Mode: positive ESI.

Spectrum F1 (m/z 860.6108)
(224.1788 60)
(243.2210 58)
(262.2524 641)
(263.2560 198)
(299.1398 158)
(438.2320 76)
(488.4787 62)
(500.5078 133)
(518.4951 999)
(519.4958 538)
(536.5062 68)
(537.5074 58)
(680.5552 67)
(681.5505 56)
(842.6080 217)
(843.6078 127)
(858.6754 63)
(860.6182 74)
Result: Likely formula C46H85NO13 ([M+H]+, ion C46H86NO13+). (p = 0.95). Observed at 5.8 min.
Peak assignments: 262.2524 C18H32N+; 438.2320 C19H36NO10+; 518.4951 C34H64NO2+; 681.5505 C37H77O10+; 843.6078 C46H85NO12+•; 860.6182 precursor

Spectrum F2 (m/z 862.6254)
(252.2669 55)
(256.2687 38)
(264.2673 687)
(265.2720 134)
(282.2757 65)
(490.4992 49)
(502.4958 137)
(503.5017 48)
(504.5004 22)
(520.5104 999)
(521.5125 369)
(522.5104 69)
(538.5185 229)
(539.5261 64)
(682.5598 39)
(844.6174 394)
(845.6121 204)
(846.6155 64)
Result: C46H87NO13, seen as [M+H]+: Hex2Cer 18:1;O2/16:0. Double-bond positions are not determined. Observed at 6.1 min.
Peak assignments: 490.4992 C33H64NO+; 520.5104 C34H66NO2+; 538.5185 C34H68NO3+; 682.5598 C40H76NO7+; 844.6174 C46H86NO12+ (H2O lost)

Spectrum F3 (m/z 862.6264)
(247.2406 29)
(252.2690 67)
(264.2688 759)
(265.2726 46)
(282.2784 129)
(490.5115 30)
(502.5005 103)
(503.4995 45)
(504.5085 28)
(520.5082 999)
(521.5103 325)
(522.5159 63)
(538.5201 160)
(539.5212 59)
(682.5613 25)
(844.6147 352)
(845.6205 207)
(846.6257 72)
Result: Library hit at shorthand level: Hex2Cer 18:1;O2/16:0 | C46H87NO13 | [M+H]+. Double-bond positions are not determined. Observed at 6.1 min.
Peak assignments: 252.2690 C17H34N+; 264.2688 C18H34N+; 282.2784 C18H36NO+; 520.5082 C34H66NO2+; 538.5201 C34H68NO3+; 682.5613 C40H76NO7+; 844.6147 C46H86NO12+ (H2O lost); 845.6205 C46H87NO12+•

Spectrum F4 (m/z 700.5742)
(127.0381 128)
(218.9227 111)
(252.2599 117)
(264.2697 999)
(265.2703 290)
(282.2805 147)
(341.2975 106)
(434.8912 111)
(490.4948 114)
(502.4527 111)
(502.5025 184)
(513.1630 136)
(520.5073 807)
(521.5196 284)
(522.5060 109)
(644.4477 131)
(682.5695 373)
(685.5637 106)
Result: HexCer 18:1;O2/16:0, C40H77NO8, [M+H]+; hexosylceramide by its class-specific fragments. Observed at 6.4 min.
Peak assignments: 127.0381 C6H7O3+; 520.5073 C34H66NO2+

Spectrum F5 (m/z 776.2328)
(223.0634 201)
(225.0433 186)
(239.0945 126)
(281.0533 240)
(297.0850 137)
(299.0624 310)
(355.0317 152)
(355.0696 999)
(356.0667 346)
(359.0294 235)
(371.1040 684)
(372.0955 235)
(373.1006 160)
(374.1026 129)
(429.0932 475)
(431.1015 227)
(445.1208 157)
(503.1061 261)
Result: Not annotated. Observed at 6.4 min.

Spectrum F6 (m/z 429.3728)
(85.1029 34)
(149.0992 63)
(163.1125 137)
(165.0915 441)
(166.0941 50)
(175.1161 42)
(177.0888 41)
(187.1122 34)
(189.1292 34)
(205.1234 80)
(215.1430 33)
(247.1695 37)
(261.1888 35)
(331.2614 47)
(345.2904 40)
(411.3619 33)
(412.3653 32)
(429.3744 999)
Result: The ion is C29H49O2+. (p = 0.99). Observed at 6.5 min.
Peak assignments: 163.1125 C11H15O+; 165.0915 C10H13O2+; 187.1122 C13H15O+; 215.1430 C15H19O+; 247.1695 C16H23O2+; 411.3619 C29H47O+ (H2O lost); 429.3744 precursor

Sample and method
Organism: Homo sapiens
Acquired on: maXis
Preparation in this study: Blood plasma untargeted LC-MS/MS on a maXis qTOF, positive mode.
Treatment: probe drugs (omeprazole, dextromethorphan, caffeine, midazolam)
Time: 360 min after dosing
Material: blood plasma
Method: LC-MS/MS positive mode maXis
Clinical group: after antibiotics
Title: INN - Drug Metabolism Blood
Accession: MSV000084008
